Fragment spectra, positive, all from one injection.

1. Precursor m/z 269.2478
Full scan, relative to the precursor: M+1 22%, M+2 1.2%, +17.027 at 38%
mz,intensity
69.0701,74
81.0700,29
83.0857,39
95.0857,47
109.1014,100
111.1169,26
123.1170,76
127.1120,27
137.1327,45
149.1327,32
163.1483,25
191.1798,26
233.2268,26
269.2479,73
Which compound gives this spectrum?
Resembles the [M+H]+ spectrum of FA 16:1 (m/z 255.2319); the precursor differs by +CH2. That gives C17H32O2 ([M+H]+). Reads as one more CH2 (methylated form or homolog). The link is tentative. Observed at 0.9 min. CE 30.
Peak assignments: 69.0701: C5H9+ | 81.0700: C6H9+ | 83.0857: C6H11+ | 95.0857: C7H11+ | 109.1014: C8H13+ | 111.1169: C8H15+ | 123.1170: C9H15+ | 127.1120: C8H15O+ | 137.1327: C10H17+ | 191.1798: C14H23+ | 233.2268: C17H29+ | 269.2479: C17H33O2+ (precursor)

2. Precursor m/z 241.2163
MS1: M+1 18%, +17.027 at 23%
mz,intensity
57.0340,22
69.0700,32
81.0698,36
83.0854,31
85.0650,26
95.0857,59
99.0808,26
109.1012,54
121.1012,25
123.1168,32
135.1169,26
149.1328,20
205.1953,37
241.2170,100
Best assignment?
Ion C15H29O2+, likely [M+H]+ of C15H28O2; structure open. Observed at 0.9 min. CE 30.
Peak assignments: 57.0340: C3H5O+ | 69.0700: C5H9+ | 81.0698: C6H9+ | 83.0854: C6H11+ | 85.0650: C5H9O+ | 95.0857: C7H11+ | 99.0808: C6H11O+ | 109.1012: C8H13+ | 121.1012: C9H13+ | 123.1168: C9H15+ | 205.1953: C15H25+ | 241.2170: C15H29O2+ (precursor)

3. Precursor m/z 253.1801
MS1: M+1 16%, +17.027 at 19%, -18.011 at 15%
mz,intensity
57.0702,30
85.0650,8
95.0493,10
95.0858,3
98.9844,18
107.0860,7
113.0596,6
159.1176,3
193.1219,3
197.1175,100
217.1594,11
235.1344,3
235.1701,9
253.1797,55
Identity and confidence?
The ion is C15H25O3+. Observed at 0.9 min. CE 30.
Peak assignments: 57.0702: C4H9+ | 85.0650: C5H9O+ | 95.0493: C6H7O+ | 107.0860: C8H11+ | 113.0596: C6H9O2+ | 197.1175: C11H17O3+ | 217.1594: C15H21O+ | 235.1701: C15H23O2+ | 253.1797: C15H25O3+ (precursor)

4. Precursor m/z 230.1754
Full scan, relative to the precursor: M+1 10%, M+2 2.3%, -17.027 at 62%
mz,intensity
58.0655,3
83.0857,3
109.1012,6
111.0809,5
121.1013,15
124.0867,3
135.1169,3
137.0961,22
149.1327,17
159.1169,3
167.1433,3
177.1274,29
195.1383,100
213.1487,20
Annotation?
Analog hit: gamma-Decalactone | CCCCCCC1CCC(=O)O1 | [M+NH4]+ | delta +42.0106 | +C2H2O. Likely C12H20O3, observed as [M+NH4]+. The formula is firmer than the structure. Observed at 0.9 min. CE 30.
Peak assignments: 83.0857: C6H11+ | 109.1012: C8H13+ | 111.0809: C7H11O+ | 135.1169: C10H15+ | 137.0961: C9H13O+ | 177.1274: C12H17O+ | 195.1383: C12H19O2+ | 213.1487: C12H21O3+

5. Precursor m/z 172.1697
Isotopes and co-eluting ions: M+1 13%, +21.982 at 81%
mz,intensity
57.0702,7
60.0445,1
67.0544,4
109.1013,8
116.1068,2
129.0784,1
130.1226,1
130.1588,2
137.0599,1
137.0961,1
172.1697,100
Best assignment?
Ion C10H22NO+, likely [M+H]+ of C10H21NO; structure open. Observed at 1.0 min. CE 30.
Peak assignments: 57.0702: C4H9+ | 60.0445: C2H6NO+ | 67.0544: C5H7+ | 109.1013: C8H13+ | 116.1068: C6H14NO+ | 130.1226: C7H16NO+ | 130.1588: C8H20N+ | 172.1697: C10H22NO+ (precursor)

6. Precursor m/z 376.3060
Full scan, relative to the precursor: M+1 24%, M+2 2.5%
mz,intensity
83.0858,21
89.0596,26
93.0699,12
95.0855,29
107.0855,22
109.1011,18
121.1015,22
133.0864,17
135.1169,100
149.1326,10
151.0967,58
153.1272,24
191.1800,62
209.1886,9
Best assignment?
Ion C20H42NO5+, likely [M+NH4]+ of C20H38O5; structure open. Observed at 1.0 min. CE 30.
Peak assignments: 83.0858: C6H11+ | 93.0699: C7H9+ | 95.0855: C7H11+ | 107.0855: C8H11+ | 109.1011: C8H13+ | 121.1015: C9H13+ | 135.1169: C10H15+ | 149.1326: C11H17+ | 151.0967: C6H15O4+ | 153.1272: C10H17O+ | 191.1800: C14H23+

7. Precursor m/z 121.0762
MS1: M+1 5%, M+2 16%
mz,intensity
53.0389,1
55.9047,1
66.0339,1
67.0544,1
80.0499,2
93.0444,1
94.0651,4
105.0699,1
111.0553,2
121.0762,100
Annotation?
The ion is C7H9N2+. Observed at 1.0 min. CE 30.
Peak assignments: 53.0389: C4H5+ | 66.0339: C4H4N+ | 67.0544: C5H7+ | 80.0499: C5H6N+ | 93.0444: C5H5N2+ | 94.0651: C6H8N+ | 121.0762: C7H9N2+ (precursor)

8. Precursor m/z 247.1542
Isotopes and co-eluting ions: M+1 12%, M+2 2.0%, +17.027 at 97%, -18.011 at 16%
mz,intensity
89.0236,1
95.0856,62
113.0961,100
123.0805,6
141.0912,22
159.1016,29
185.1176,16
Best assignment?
Ion C12H23O5+, likely [M+H]+ of C12H22O5; structure open. Observed at 1.0 min. CE 30.
Peak assignments: 95.0856: C7H11+ | 113.0961: C7H13O+ | 123.0805: C8H11O+ | 141.0912: C8H13O2+ | 159.1016: C8H15O3+ | 185.1176: C10H17O3+

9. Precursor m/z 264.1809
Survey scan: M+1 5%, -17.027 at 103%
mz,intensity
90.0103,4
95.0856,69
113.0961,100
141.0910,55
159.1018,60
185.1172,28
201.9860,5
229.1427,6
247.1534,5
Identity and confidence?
The ion is C12H26NO5+. Observed at 1.0 min. CE 30.
Peak assignments: 95.0856: C7H11+ | 113.0961: C7H13O+ | 141.0910: C8H13O2+ | 159.1018: C8H15O3+ | 185.1172: C10H17O3+ | 229.1427: C12H21O4+ | 247.1534: C12H23O5+

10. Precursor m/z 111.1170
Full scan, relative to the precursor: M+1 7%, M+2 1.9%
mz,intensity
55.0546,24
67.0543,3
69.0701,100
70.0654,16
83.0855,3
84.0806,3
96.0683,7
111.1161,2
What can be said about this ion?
Formula only (level 4): ion C8H15+; adduct uncertain. Observed at 1.1 min. CE 30.
Peak assignments: 55.0546: C4H7+ | 69.0701: C5H9+ | 111.1161: C8H15+ (precursor)

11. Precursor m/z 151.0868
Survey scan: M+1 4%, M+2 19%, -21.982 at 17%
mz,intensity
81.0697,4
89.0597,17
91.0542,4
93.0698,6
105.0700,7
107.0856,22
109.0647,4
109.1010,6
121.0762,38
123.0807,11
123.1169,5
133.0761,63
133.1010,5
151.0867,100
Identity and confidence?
The ion is C8H11N2O+. Observed at 1.1 min. CE 30.
Peak assignments: 81.0697: C6H9+ | 91.0542: C7H7+ | 93.0698: C7H9+ | 109.0647: C7H9O+ | 121.0762: C7H9N2+ | 133.0761: C8H9N2+ | 151.0867: C8H11N2O+ (precursor)

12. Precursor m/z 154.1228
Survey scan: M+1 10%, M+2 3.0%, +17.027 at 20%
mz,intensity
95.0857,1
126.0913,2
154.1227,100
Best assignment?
The ion is C9H16NO+. Observed at 1.2 min. CE 30.
Peak assignments: 95.0857: C7H11+ | 126.0913: C7H12NO+ | 154.1227: C9H16NO+ (precursor)

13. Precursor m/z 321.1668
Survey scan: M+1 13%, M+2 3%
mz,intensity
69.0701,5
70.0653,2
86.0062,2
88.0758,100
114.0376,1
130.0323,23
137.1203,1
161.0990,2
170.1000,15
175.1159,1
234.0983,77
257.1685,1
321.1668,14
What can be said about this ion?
Ion C14H29N2O2S2+, likely [M+H]+ of C14H28N2O2S2; structure open. Observed at 1.2 min. CE 30.
Peak assignments: 69.0701: C5H9+ | 88.0758: C4H10NO+ | 130.0323: C5H8NOS+ | 170.1000: C9H16NS+ | 234.0983: C10H20NOS2+ | 321.1668: C14H29N2O2S2+ (precursor)

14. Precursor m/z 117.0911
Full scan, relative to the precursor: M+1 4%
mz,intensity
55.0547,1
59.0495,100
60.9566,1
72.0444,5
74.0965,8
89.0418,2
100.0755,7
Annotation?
The ion is C6H13O2+. Observed at 1.3 min. CE 30.
Peak assignments: 59.0495: C3H7O+

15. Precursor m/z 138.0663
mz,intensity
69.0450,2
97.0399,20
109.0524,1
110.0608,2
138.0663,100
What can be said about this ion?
The ion is C6H8N3O+. Observed at 1.3 min. CE 30.
Peak assignments: 69.0450: C3H5N2+ | 97.0399: C4H5N2O+ | 138.0663: C6H8N3O+ (precursor)

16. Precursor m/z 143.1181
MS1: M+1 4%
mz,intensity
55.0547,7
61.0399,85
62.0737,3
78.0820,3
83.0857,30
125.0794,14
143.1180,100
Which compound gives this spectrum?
Ion C7H15N2O+, likely [M+H]+ of C7H14N2O; structure open. Observed at 1.3 min. CE 30.
Peak assignments: 55.0547: C4H7+ | 83.0857: C6H11+ | 143.1180: C7H15N2O+ (precursor)
Ranked candidates for C7H14N2O [M+H]+: cyclohexylurea, NC(=O)NC1CCCCC1, p=38% | none of these, p=62%

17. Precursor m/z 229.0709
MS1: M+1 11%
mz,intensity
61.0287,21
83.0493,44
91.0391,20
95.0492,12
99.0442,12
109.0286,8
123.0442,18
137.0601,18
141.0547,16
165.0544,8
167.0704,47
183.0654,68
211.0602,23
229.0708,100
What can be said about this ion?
The ion is C10H13O6+. Observed at 1.4 min. CE 30.
Peak assignments: 61.0287: C2H5O2+ | 83.0493: C5H7O+ | 91.0391: C3H7O3+ | 95.0492: C6H7O+ | 99.0442: C5H7O2+ | 109.0286: C6H5O2+ | 123.0442: C7H7O2+ | 137.0601: C8H9O2+ | 141.0547: C7H9O3+ | 165.0544: C9H9O3+ | 167.0704: C9H11O3+ | 183.0654: C9H11O4+ | 211.0602: C10H11O5+ | 229.0708: C10H13O6+ (precursor)

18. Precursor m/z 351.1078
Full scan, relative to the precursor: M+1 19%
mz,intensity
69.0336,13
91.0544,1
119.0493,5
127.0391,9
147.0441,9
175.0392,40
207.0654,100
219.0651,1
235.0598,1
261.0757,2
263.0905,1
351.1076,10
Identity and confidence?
The ion is C17H19O8+. Observed at 1.4 min. CE 30.
Peak assignments: 69.0336: C4H5O+ | 119.0493: C8H7O+ | 127.0391: C6H7O3+ | 147.0441: C9H7O2+ | 175.0392: C10H7O3+ | 207.0654: C11H11O4+ | 351.1076: C17H19O8+ (precursor)

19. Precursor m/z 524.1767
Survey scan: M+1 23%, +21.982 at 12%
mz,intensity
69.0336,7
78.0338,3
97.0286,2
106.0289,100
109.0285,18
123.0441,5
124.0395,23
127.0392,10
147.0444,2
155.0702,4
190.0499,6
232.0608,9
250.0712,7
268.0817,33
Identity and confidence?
The ion is C24H30NO12+. Observed at 1.4 min. CE 30.
Peak assignments: 69.0336: C4H5O+ | 106.0289: C6H4NO+ | 109.0285: C6H5O2+ | 123.0441: C7H7O2+ | 124.0395: C6H6NO2+ | 127.0392: C6H7O3+ | 155.0702: C8H11O3+ | 190.0499: C10H8NO3+ | 232.0608: C12H10NO4+ | 250.0712: C12H12NO5+ | 268.0817: C12H14NO6+

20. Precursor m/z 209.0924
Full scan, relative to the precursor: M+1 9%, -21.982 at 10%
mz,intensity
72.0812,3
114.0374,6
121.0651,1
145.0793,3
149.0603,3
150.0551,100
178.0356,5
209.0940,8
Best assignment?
Best ion formula, uncertain: C10H13N2O3+. Observed at 1.5 min. CE 30.
Peak assignments: 150.0551: C8H8NO2+ | 209.0940: C10H13N2O3+ (precursor)

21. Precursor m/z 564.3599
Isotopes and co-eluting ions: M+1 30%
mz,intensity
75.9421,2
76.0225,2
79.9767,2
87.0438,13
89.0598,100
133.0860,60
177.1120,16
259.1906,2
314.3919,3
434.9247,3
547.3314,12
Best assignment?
Formula C24H50O13, ion [M+NH4]+. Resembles dodecaethylene glycol (OCCOCCOCCOCCOCCOCCOCCOCCOCCOCCOCCOCCO) but not peak for peak; possibly an isomer. Observed at 1.6 min. CE 30.
Peak assignments: 87.0438: C4H7O2+ | 89.0598: C4H9O2+ | 133.0860: C6H13O3+ | 177.1120: C8H17O4+

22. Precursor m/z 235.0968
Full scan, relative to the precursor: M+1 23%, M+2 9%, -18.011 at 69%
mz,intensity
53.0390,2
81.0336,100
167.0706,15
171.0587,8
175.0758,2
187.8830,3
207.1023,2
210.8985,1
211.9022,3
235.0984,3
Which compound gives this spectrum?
The ion is C13H15O4+. Observed at 1.6 min. CE 30.
Peak assignments: 81.0336: C5H5O+ | 167.0706: C9H11O3+ | 235.0984: C13H15O4+ (precursor)

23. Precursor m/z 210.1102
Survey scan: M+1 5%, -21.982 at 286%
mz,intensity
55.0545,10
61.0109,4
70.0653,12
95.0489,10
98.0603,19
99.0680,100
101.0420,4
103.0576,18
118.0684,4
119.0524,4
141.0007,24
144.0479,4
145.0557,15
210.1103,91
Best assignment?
The ion is C9H17NNaO3+. This ion alone may not settle the call. Observed at 1.7 min. CE 30.
Peak assignments: 55.0545: C4H7+ | 70.0653: C4H8N+ | 95.0489: C6H7O+ | 98.0603: C5H8NO+ | 210.1103: C9H17NNaO3+ (precursor)

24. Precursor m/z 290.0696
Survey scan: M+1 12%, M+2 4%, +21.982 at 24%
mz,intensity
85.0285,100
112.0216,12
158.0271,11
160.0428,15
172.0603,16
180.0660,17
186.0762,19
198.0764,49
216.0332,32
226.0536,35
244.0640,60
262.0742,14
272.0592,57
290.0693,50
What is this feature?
Ion C11H16NO6S+, likely [M+H]+ of C11H15NO6S; structure open. Observed at 1.8 min. CE 30.
Peak assignments: 85.0285: C4H5O2+ | 112.0216: C5H6NS+ | 158.0271: C6H8NO2S+ | 160.0428: C6H10NO2S+ | 172.0603: C7H10NO4+ | 180.0660: C9H10NO3+ | 186.0762: C8H12NO4+ | 198.0764: C9H12NO4+ | 216.0332: C8H10NO4S+ | 226.0536: C10H12NO3S+ | 244.0640: C10H14NO4S+ | 262.0742: C10H16NO5S+ | 272.0592: C11H14NO5S+ | 290.0693: C11H16NO6S+ (precursor)

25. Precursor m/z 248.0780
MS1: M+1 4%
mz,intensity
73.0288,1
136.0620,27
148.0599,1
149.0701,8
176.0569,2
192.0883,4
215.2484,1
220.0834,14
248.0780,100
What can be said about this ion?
Ion C10H10N5O3+, likely [M+H]+ of C10H9N5O3; structure open. Likely class: Imidazopyrimidines. Observed at 1.8 min. CE 30.
Peak assignments: 136.0620: C5H6N5+ | 149.0701: C6H7N5+• | 176.0569: C7H6N5O+ | 192.0883: C8H10N5O+ | 220.0834: C9H10N5O2+ | 248.0780: C10H10N5O3+ (precursor)

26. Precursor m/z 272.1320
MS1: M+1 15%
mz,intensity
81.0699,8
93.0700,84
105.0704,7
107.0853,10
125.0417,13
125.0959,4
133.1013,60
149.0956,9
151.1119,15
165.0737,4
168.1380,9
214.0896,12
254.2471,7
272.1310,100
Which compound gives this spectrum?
Best ion formula, uncertain: C13H22NO3S+. Observed at 1.9 min. CE 30.
Peak assignments: 81.0699: C6H9+ | 93.0700: C7H9+ | 105.0704: C8H9+ | 107.0853: C8H11+ | 125.0417: C7H9S+ | 125.0959: C8H13O+ | 133.1013: C10H13+ | 149.0956: C10H13O+ | 151.1119: C10H15O+ | 165.0737: C10H13S+ | 168.1380: C10H18NO+ | 214.0896: C10H16NO2S+ | 272.1310: C13H22NO3S+ (precursor)

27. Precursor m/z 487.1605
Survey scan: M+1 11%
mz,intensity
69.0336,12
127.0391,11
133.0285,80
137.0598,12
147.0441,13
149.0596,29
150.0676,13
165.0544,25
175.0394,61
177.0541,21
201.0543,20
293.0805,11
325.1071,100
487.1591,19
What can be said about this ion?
Best ion formula, uncertain: C25H27O10+. Observed at 1.9 min. CE 30.
Peak assignments: 69.0336: C4H5O+ | 127.0391: C6H7O3+ | 133.0285: C8H5O2+ | 137.0598: C8H9O2+ | 147.0441: C9H7O2+ | 149.0596: C9H9O2+ | 150.0676: C9H10O2+• | 165.0544: C9H9O3+ | 175.0394: C10H7O3+ | 177.0541: C10H9O3+ | 201.0543: C12H9O3+ | 293.0805: C18H13O4+ | 325.1071: C19H17O5+ | 487.1591: C25H27O10+ (precursor)

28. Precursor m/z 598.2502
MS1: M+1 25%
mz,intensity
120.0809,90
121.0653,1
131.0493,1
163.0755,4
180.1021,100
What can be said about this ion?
Best ion formula, uncertain: C28H40NO13+. Observed at 2.0 min. CE 30.
Peak assignments: 120.0809: C8H10N+ | 163.0755: C10H11O2+ | 180.1021: C10H14NO2+

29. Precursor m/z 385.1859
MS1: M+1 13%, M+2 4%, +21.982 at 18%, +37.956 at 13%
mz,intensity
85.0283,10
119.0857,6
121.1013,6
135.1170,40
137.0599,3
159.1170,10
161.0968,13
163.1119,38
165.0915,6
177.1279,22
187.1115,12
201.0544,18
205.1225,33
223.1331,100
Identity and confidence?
Ion C19H29O8+, likely [M+H]+ of C19H28O8; structure open. Observed at 2.2 min. CE 30.
Peak assignments: 85.0283: C4H5O2+ | 119.0857: C9H11+ | 121.1013: C9H13+ | 135.1170: C10H15+ | 159.1170: C12H15+ | 161.0968: C11H13O+ | 163.1119: C11H15O+ | 165.0915: C10H13O2+ | 177.1279: C12H17O+ | 187.1115: C13H15O+ | 201.0544: C12H9O3+ | 205.1225: C13H17O2+ | 223.1331: C13H19O3+

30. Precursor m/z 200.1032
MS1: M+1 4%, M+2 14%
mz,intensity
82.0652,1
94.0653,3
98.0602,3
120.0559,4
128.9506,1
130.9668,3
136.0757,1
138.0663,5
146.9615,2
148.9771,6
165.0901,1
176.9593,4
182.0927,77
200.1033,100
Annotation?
The ion is C8H14N3O3+. Observed at 2.4 min. CE 30.
Peak assignments: 94.0653: C6H8N+ | 98.0602: C5H8NO+ | 120.0559: C6H6N3+ | 138.0663: C6H8N3O+ | 182.0927: C8H12N3O2+ | 200.1033: C8H14N3O3+ (precursor)

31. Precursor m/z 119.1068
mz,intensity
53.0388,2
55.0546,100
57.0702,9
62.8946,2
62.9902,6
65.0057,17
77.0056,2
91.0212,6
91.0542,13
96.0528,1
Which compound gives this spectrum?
Ion C6H15O2+, likely [M+H]+ of C6H14O2; structure open. Likely class: Organooxygen compounds. Observed at 2.5 min. CE 30.
Peak assignments: 55.0546: C4H7+ | 57.0702: C4H9+
Ranked candidates for C6H14O2 [M+H]+: 1,6-hexanediol, OCCCCCCO, p=35% | 4-Methyl-1,2-dihydroxypentane, CC(C)CC(O)CO, p=7% | 1,2-Hexanediol, CCCCC(O)CO, p=5% | none of these, p=53%

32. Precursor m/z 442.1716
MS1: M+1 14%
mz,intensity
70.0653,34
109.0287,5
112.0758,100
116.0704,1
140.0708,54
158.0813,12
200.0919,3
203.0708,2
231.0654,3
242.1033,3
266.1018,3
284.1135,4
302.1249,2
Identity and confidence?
The ion is C20H28NO10+. Observed at 2.6 min. CE 30.
Peak assignments: 70.0653: C4H8N+ | 109.0287: C6H5O2+ | 112.0758: C6H10NO+ | 140.0708: C7H10NO2+ | 158.0813: C7H12NO3+ | 284.1135: C13H18NO6+

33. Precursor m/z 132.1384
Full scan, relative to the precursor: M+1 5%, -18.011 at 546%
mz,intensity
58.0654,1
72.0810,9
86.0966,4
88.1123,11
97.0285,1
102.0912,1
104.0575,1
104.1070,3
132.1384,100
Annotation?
The ion is C7H18NO+. Observed at 2.8 min. CE 30.
Peak assignments: 58.0654: C3H8N+ | 72.0810: C4H10N+ | 86.0966: C5H12N+ | 88.1123: C5H14N+ | 102.0912: C5H12NO+ | 104.1070: C5H14NO+ | 132.1384: C7H18NO+ (precursor)

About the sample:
Source: Arabidopsis thaliana
Acquired on: Thermo Q Exactive HF hybrid Orbitrap
This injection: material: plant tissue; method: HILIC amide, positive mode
Project: Arabidopsis Nit1 knockout metabolomics
